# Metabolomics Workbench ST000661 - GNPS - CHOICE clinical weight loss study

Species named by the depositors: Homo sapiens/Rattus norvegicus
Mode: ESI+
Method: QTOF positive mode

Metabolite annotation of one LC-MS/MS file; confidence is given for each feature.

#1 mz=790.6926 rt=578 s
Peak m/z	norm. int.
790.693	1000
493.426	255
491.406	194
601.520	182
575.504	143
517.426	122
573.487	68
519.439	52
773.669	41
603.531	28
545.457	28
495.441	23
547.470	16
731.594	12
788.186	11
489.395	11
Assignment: [M+NH4]+ of TG 46:3, C49H88O6 (rule-based lipid annotation).
Peak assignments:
  m/z 489.395 C31H53O4+
  m/z 493.426 C31H57O4+
  m/z 495.441 C31H59O4+
  m/z 517.426 C33H57O4+
  m/z 519.439 C33H59O4+
  m/z 545.457 C35H61O4+
  m/z 547.470 C35H63O4+
  m/z 573.487 C37H65O4+
  m/z 575.504 C37H67O4+
  m/z 601.520 C39H69O4+ (C10H23NO2 lost)
  m/z 603.531 C39H71O4+ (C10H21NO2 lost)
  m/z 773.669 C49H89O6+ (NH3 lost)
  m/z 790.693 C49H92NO6+ (precursor)

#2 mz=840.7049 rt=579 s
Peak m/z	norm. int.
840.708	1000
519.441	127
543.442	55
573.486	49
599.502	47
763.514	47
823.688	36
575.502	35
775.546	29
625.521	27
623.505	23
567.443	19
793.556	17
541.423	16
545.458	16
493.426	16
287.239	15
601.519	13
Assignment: Lipid: TG 50:6 (C53H90O6, [M+NH4]+). Sum composition; the individual chains are not resolved.
Peak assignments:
  m/z 287.239 C20H31O+
  m/z 493.426 C31H57O4+
  m/z 519.441 C33H59O4+
  m/z 541.423 C35H57O4+
  m/z 543.442 C35H59O4+
  m/z 545.458 C35H61O4+
  m/z 567.443 C37H59O4+
  m/z 573.486 C37H65O4+
  m/z 575.502 C37H67O4+
  m/z 599.502 C39H67O4+
  m/z 601.519 C39H69O4+
  m/z 623.505 C41H67O4+
  m/z 625.521 C41H69O4+
  m/z 840.708 C53H94NO6+ (precursor)

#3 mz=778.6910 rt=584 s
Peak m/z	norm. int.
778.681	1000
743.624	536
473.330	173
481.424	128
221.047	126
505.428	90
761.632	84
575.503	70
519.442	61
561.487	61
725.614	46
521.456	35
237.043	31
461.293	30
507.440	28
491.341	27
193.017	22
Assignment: Level 4: C48H92NO6+.
Peak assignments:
  m/z 481.424 C30H57O4+
  m/z 505.428 C32H57O4+
  m/z 507.440 C32H59O4+
  m/z 519.442 C33H59O4+
  m/z 521.456 C33H61O4+
  m/z 561.487 C36H65O4+
  m/z 575.503 C37H67O4+

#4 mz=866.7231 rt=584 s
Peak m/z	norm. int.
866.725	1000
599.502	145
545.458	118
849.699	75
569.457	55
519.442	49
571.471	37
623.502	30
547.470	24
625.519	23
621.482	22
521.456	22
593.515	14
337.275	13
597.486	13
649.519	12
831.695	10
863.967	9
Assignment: Level 3: TG 52:7 | C55H92O6 | [M+NH4]+.
Peak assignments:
  m/z 337.275 C21H37O3+
  m/z 519.442 C33H59O4+
  m/z 521.456 C33H61O4+
  m/z 545.458 C35H61O4+
  m/z 547.470 C35H63O4+
  m/z 569.457 C37H61O4+
  m/z 571.471 C37H63O4+
  m/z 593.515 C37H69O5+
  m/z 597.486 C39H65O4+
  m/z 599.502 C39H67O4+
  m/z 623.502 C41H67O4+
  m/z 625.519 C41H69O4+
  m/z 649.519 C43H69O4+
  m/z 849.699 C55H93O6+ (NH3 lost)
  m/z 866.725 C55H96NO6+ (precursor)

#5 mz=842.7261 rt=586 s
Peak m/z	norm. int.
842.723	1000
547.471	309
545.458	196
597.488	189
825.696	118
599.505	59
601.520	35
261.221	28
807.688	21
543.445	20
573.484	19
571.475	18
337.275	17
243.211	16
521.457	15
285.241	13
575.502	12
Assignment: Lipid: TG 50:5 (C53H92O6, [M+NH4]+).
Peak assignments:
  m/z 243.211 C18H27+
  m/z 261.221 C18H29O+
  m/z 285.241 C17H33O3+
  m/z 337.275 C21H37O3+
  m/z 521.457 C33H61O4+
  m/z 545.458 C35H61O4+
  m/z 547.471 C35H63O4+
  m/z 571.475 C37H63O4+
  m/z 575.502 C37H67O4+
  m/z 597.488 C39H65O4+
  m/z 599.505 C39H67O4+
  m/z 601.520 C39H69O4+
  m/z 807.688 C53H91O5+ (H2O + NH3 lost)
  m/z 825.696 C53H93O6+ (NH3 lost)
  m/z 842.723 C53H96NO6+ (precursor)

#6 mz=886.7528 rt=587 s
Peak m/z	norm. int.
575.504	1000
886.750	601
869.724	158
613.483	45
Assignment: Best ion formula, uncertain: C55H100NO7+.
Peak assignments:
  m/z 575.504 C37H67O4+
  m/z 613.483 C39H65O5+
  m/z 869.724 C55H97O7+ (NH3 lost)
  m/z 886.750 C55H100NO7+ (precursor)

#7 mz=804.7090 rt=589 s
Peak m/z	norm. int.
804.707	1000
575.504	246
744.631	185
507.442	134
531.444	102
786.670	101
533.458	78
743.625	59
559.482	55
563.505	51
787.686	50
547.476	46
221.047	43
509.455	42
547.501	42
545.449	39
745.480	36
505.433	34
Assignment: Ion formula C50H94NO6+; adduct and structure open.
Peak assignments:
  m/z 507.442 C32H59O4+
  m/z 509.455 C32H61O4+
  m/z 531.444 C34H59O4+
  m/z 533.458 C34H61O4+
  m/z 547.476 C35H63O4+
  m/z 563.505 C36H67O4+
  m/z 575.504 C37H67O4+
  m/z 744.631 C47H84O6+•
  m/z 786.670 C50H90O6+•
  m/z 787.686 C50H91O6+ (NH3 lost)
  m/z 804.707 C50H94NO6+ (precursor)

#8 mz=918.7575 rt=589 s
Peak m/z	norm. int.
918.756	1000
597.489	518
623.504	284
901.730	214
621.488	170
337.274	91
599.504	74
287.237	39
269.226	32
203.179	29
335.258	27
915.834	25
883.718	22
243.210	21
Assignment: triacylglycerol; TG 56:9; C59H96O6; [M+NH4]+.
Peak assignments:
  m/z 203.179 C15H23+
  m/z 243.210 C18H27+
  m/z 269.226 C20H29+
  m/z 287.237 C20H31O+
  m/z 335.258 C21H35O3+
  m/z 337.274 C21H37O3+
  m/z 597.489 C39H65O4+
  m/z 599.504 C39H67O4+
  m/z 621.488 C41H65O4+
  m/z 623.504 C41H67O4+
  m/z 883.718 C59H95O5+ (H2O + NH3 lost)
  m/z 901.730 C59H97O6+ (NH3 lost)
  m/z 918.756 C59H100NO6+ (precursor)

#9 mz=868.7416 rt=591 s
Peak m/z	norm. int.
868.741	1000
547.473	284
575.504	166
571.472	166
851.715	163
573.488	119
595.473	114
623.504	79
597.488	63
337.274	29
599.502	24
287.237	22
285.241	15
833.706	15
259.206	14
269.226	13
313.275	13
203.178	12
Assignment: [M+NH4]+ of TG 52:6, C55H94O6 (rule-based lipid annotation).
Peak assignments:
  m/z 203.178 C15H23+
  m/z 259.206 C18H27O+
  m/z 269.226 C20H29+
  m/z 287.237 C20H31O+
  m/z 313.275 C19H37O3+
  m/z 337.274 C21H37O3+
  m/z 547.473 C35H63O4+
  m/z 571.472 C37H63O4+
  m/z 573.488 C37H65O4+
  m/z 575.504 C37H67O4+
  m/z 595.473 C39H63O4+
  m/z 597.488 C39H65O4+
  m/z 599.502 C39H67O4+
  m/z 623.504 C41H67O4+
  m/z 833.706 C55H93O5+ (H2O + NH3 lost)
  m/z 851.715 C55H95O6+ (NH3 lost)
  m/z 868.741 C55H98NO6+ (precursor)

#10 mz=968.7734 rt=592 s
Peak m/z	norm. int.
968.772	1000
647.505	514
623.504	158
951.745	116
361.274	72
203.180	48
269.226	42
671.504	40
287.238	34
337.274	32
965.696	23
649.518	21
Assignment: Level 3: TG 60:12 | C63H98O6 | [M+NH4]+.
Peak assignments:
  m/z 203.180 C15H23+
  m/z 269.226 C20H29+
  m/z 287.238 C20H31O+
  m/z 337.274 C21H37O3+
  m/z 361.274 C23H37O3+
  m/z 623.504 C41H67O4+
  m/z 647.505 C43H67O4+
  m/z 649.518 C43H69O4+
  m/z 671.504 C45H67O4+
  m/z 951.745 C63H99O6+ (NH3 lost)
  m/z 968.772 C63H102NO6+ (precursor)

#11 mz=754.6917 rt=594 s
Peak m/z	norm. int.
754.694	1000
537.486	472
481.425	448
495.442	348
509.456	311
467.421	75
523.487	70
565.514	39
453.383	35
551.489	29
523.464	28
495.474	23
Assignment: triacylglycerol; TG 43:0; C46H88O6; [M+NH4]+. Only the total of carbons and double bonds is known.
Peak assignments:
  m/z 481.425 C30H57O4+
  m/z 495.442 C31H59O4+
  m/z 495.474 C32H63O3+
  m/z 509.456 C32H61O4+
  m/z 537.486 C34H65O4+
  m/z 754.694 C46H92NO6+ (precursor)

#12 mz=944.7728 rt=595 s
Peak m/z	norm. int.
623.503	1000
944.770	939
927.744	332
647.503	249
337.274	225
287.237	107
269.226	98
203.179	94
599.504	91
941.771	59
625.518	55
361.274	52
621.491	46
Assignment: triacylglycerol; TG 58:10; C61H98O6; [M+NH4]+.
Peak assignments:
  m/z 203.179 C15H23+
  m/z 269.226 C20H29+
  m/z 287.237 C20H31O+
  m/z 337.274 C21H37O3+
  m/z 361.274 C23H37O3+
  m/z 599.504 C39H67O4+
  m/z 621.491 C41H65O4+
  m/z 623.503 C41H67O4+
  m/z 625.518 C41H69O4+
  m/z 647.503 C43H67O4+
  m/z 927.744 C61H99O6+ (NH3 lost)
  m/z 944.770 C61H102NO6+ (precursor)

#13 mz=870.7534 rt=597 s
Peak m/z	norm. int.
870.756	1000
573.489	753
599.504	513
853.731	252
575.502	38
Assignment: Level 3: TG 52:5 | C55H96O6 | [M+NH4]+. Only the total of carbons and double bonds is known.
Peak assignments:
  m/z 573.489 C37H65O4+
  m/z 575.502 C37H67O4+
  m/z 599.504 C39H67O4+
  m/z 853.731 C55H97O6+ (NH3 lost)
  m/z 870.756 C55H100NO6+ (precursor)

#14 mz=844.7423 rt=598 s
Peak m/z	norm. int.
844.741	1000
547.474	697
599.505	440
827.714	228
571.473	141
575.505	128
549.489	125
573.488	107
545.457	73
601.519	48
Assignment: triacylglycerol; TG 50:4; C53H94O6; [M+NH4]+.
Peak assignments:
  m/z 545.457 C35H61O4+
  m/z 547.474 C35H63O4+
  m/z 549.489 C35H65O4+
  m/z 571.473 C37H63O4+
  m/z 573.488 C37H65O4+
  m/z 575.505 C37H67O4+
  m/z 599.505 C39H67O4+
  m/z 601.519 C39H69O4+
  m/z 827.714 C53H95O6+ (NH3 lost)
  m/z 844.741 C53H98NO6+ (precursor)

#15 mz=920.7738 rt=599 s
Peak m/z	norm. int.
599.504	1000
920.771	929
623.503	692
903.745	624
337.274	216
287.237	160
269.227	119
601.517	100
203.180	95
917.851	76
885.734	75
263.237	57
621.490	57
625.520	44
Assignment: [M+NH4]+ of TG 56:8, C59H98O6 (rule-based lipid annotation).
Peak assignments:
  m/z 203.180 C15H23+
  m/z 263.237 C18H31O+
  m/z 269.227 C20H29+
  m/z 287.237 C20H31O+
  m/z 337.274 C21H37O3+
  m/z 599.504 C39H67O4+
  m/z 601.517 C39H69O4+
  m/z 621.490 C41H65O4+
  m/z 623.503 C41H67O4+
  m/z 625.520 C41H69O4+
  m/z 885.734 C59H97O5+ (H2O + NH3 lost)
  m/z 903.745 C59H99O6+ (NH3 lost)
  m/z 920.771 C59H102NO6+ (precursor)

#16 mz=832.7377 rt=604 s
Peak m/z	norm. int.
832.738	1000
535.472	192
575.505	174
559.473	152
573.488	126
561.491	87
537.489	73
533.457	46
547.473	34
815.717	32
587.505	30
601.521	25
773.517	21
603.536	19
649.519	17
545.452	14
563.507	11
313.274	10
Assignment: triacylglycerol; TG 49:3; C52H94O6; [M+NH4]+. Only the total of carbons and double bonds is known.
Peak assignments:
  m/z 313.274 C19H37O3+
  m/z 533.457 C34H61O4+
  m/z 535.472 C34H63O4+
  m/z 537.489 C34H65O4+
  m/z 547.473 C35H63O4+
  m/z 559.473 C36H63O4+
  m/z 561.491 C36H65O4+
  m/z 563.507 C36H67O4+
  m/z 573.488 C37H65O4+
  m/z 575.505 C37H67O4+
  m/z 587.505 C38H67O4+
  m/z 601.521 C39H69O4+
  m/z 603.536 C39H71O4+
  m/z 815.717 C52H95O6+ (NH3 lost)
  m/z 832.738 C52H98NO6+ (precursor)

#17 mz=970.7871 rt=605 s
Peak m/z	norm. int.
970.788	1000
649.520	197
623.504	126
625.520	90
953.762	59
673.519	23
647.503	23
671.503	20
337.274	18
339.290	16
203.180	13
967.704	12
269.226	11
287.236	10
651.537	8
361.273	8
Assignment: triacylglycerol; TG 60:11; C63H100O6; [M+NH4]+.
Peak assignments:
  m/z 203.180 C15H23+
  m/z 269.226 C20H29+
  m/z 287.236 C20H31O+
  m/z 337.274 C21H37O3+
  m/z 339.290 C21H39O3+
  m/z 361.273 C23H37O3+
  m/z 623.504 C41H67O4+
  m/z 625.520 C41H69O4+
  m/z 647.503 C43H67O4+
  m/z 649.520 C43H69O4+
  m/z 651.537 C43H71O4+
  m/z 671.503 C45H67O4+
  m/z 673.519 C45H69O4+
  m/z 953.762 C63H101O6+ (NH3 lost)
  m/z 970.788 C63H104NO6+ (precursor)

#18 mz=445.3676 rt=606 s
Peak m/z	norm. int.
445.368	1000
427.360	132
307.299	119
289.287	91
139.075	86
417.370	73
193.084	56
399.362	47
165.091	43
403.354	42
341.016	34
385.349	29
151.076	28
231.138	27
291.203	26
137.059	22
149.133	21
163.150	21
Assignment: Ion formula C29H49O3+; adduct and structure open.
Peak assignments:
  m/z 137.059 C8H9O2+
  m/z 139.075 C8H11O2+
  m/z 149.133 C11H17+
  m/z 151.076 C9H11O2+
  m/z 165.091 C10H13O2+
  m/z 231.138 C15H19O2+
  m/z 289.287 C21H37+ (C8H12O3 lost)
  m/z 307.299 C21H39O+ (C8H10O2 lost)
  m/z 385.349 C27H45O+ (C2H4O2 lost)
  m/z 399.362 C28H47O+ (CH2O2 lost)
  m/z 417.370 C28H49O2+ (CO lost)
  m/z 427.360 C29H47O2+ (H2O lost)
  m/z 445.368 C29H49O3+ (precursor)

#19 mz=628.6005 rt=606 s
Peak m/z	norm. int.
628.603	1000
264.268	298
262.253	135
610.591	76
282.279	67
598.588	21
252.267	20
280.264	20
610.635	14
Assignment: Cer 42:3;O2, C42H79NO3, [M+H-H2O]+; ceramide by its class-specific fragments. Only the total of carbons and double bonds is known.
Peak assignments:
  m/z 252.267 C17H34N+
  m/z 262.253 C18H32N+
  m/z 264.268 C18H34N+
  m/z 280.264 C18H34NO+
  m/z 282.279 C18H36NO+
  m/z 610.591 C42H76NO+ (H2O lost)
  m/z 628.603 C42H78NO2+ (precursor)

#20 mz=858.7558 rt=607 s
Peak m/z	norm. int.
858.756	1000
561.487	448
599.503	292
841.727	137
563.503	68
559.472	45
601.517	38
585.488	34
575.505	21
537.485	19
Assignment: Level 3: TG 51:4 | C54H96O6 | [M+NH4]+. Sum composition; the individual chains are not resolved.
Peak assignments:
  m/z 537.485 C34H65O4+
  m/z 559.472 C36H63O4+
  m/z 561.487 C36H65O4+
  m/z 563.503 C36H67O4+
  m/z 575.505 C37H67O4+
  m/z 585.488 C38H65O4+
  m/z 599.503 C39H67O4+
  m/z 601.517 C39H69O4+
  m/z 841.727 C54H97O6+ (NH3 lost)
  m/z 858.756 C54H100NO6+ (precursor)

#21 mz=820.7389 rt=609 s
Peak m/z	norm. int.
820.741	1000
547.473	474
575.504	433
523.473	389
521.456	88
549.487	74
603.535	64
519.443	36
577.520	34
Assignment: [M+NH4]+ of TG 48:2, C51H94O6 (rule-based lipid annotation). Only the total of carbons and double bonds is known.
Peak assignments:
  m/z 519.443 C33H59O4+
  m/z 521.456 C33H61O4+
  m/z 523.473 C33H63O4+
  m/z 547.473 C35H63O4+
  m/z 549.487 C35H65O4+
  m/z 575.504 C37H67O4+
  m/z 577.520 C37H69O4+
  m/z 603.535 C39H71O4+
  m/z 820.741 C51H98NO6+ (precursor)

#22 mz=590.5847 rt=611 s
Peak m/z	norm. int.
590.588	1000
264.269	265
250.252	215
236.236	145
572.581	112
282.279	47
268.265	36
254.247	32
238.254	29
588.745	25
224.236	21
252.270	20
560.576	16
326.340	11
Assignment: Cer 39:1;O2, C39H77NO3, [M+H-H2O]+; ceramide by its class-specific fragments.
Peak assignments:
  m/z 224.236 C15H30N+
  m/z 238.254 C16H32N+
  m/z 250.252 C17H32N+
  m/z 252.270 C17H34N+
  m/z 254.247 C16H32NO+
  m/z 264.269 C18H34N+
  m/z 282.279 C18H36NO+
  m/z 326.340 C21H44NO+
  m/z 560.576 C38H74NO+ (CH2O lost)
  m/z 590.588 C39H76NO2+ (precursor)

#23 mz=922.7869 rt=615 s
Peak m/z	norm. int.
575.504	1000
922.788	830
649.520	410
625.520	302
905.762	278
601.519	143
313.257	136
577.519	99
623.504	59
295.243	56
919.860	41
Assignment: [M+NH4]+ of TG 56:7, C59H100O6 (rule-based lipid annotation).
Peak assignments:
  m/z 295.243 C22H31+
  m/z 575.504 C37H67O4+
  m/z 577.519 C37H69O4+
  m/z 601.519 C39H69O4+
  m/z 623.504 C41H67O4+
  m/z 625.520 C41H69O4+
  m/z 649.520 C43H69O4+
  m/z 905.762 C59H101O6+ (NH3 lost)
  m/z 922.788 C59H104NO6+ (precursor)

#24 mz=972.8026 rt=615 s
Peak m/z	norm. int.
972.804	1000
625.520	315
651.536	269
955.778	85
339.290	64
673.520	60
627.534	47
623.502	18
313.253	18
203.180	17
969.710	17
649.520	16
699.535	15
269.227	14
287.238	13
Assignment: Lipid: TG 60:10 (C63H102O6, [M+NH4]+).
Peak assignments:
  m/z 203.180 C15H23+
  m/z 269.227 C20H29+
  m/z 287.238 C20H31O+
  m/z 313.253 C22H33O+
  m/z 339.290 C21H39O3+
  m/z 623.502 C41H67O4+
  m/z 625.520 C41H69O4+
  m/z 627.534 C41H71O4+
  m/z 649.520 C43H69O4+
  m/z 651.536 C43H71O4+
  m/z 673.520 C45H69O4+
  m/z 699.535 C47H71O4+
  m/z 955.778 C63H103O6+ (NH3 lost)
  m/z 972.804 C63H106NO6+ (precursor)

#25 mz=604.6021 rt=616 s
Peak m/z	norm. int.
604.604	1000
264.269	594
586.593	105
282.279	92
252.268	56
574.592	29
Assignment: [M+H-H2O]+ of Cer 18:1;O2/22:0, C40H79NO3 (rule-based lipid annotation).
Peak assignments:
  m/z 252.268 C17H34N+
  m/z 264.269 C18H34N+
  m/z 282.279 C18H36NO+
  m/z 574.592 C39H76NO+ (CH2O lost)
  m/z 586.593 C40H76NO+ (H2O lost)
  m/z 604.604 C40H78NO2+ (precursor)

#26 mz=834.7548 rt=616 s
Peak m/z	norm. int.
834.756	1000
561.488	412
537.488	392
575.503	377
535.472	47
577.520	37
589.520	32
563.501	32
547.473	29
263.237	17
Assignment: Level 3: TG 49:2 | C52H96O6 | [M+NH4]+. Sum composition; the individual chains are not resolved.
Peak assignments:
  m/z 263.237 C18H31O+
  m/z 535.472 C34H63O4+
  m/z 537.488 C34H65O4+
  m/z 547.473 C35H63O4+
  m/z 561.488 C36H65O4+
  m/z 563.501 C36H67O4+
  m/z 575.503 C37H67O4+
  m/z 577.520 C37H69O4+
  m/z 589.520 C38H69O4+
  m/z 834.756 C52H100NO6+ (precursor)

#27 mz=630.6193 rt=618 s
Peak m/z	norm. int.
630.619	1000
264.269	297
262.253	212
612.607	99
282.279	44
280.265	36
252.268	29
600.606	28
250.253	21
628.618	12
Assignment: Ion formula C42H80NO2+; adduct and structure open. Likely class: Fatty Acyls.
Peak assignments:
  m/z 250.253 C17H32N+
  m/z 252.268 C17H34N+
  m/z 262.253 C18H32N+
  m/z 264.269 C18H34N+
  m/z 280.265 C18H34NO+
  m/z 282.279 C18H36NO+
  m/z 600.606 C41H78NO+ (CH2O lost)
  m/z 612.607 C42H78NO+ (H2O lost)
  m/z 630.619 C42H80NO2+ (precursor)

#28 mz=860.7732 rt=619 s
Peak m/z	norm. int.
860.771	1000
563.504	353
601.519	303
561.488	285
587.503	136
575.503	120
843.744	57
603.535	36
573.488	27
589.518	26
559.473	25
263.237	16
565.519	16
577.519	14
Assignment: Lipid: TG 51:3 (C54H98O6, [M+NH4]+).
Peak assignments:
  m/z 263.237 C18H31O+
  m/z 559.473 C36H63O4+
  m/z 561.488 C36H65O4+
  m/z 563.504 C36H67O4+
  m/z 565.519 C36H69O4+
  m/z 573.488 C37H65O4+
  m/z 575.503 C37H67O4+
  m/z 577.519 C37H69O4+
  m/z 587.503 C38H67O4+
  m/z 589.518 C38H69O4+
  m/z 601.519 C39H69O4+
  m/z 603.535 C39H71O4+
  m/z 843.744 C54H99O6+ (NH3 lost)
  m/z 860.771 C54H102NO6+ (precursor)

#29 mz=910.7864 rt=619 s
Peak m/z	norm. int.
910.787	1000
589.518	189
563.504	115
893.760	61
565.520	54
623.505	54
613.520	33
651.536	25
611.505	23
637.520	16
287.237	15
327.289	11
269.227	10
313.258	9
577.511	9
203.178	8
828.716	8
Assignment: Lipid: TG 55:6 (C58H100O6, [M+NH4]+).
Peak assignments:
  m/z 203.178 C15H23+
  m/z 269.227 C20H29+
  m/z 287.237 C20H31O+
  m/z 327.289 C20H39O3+
  m/z 563.504 C36H67O4+
  m/z 565.520 C36H69O4+
  m/z 589.518 C38H69O4+
  m/z 611.505 C40H67O4+
  m/z 613.520 C40H69O4+
  m/z 623.505 C41H67O4+
  m/z 637.520 C42H69O4+
  m/z 651.536 C43H71O4+
  m/z 893.760 C58H101O6+ (NH3 lost)
  m/z 910.787 C58H104NO6+ (precursor)
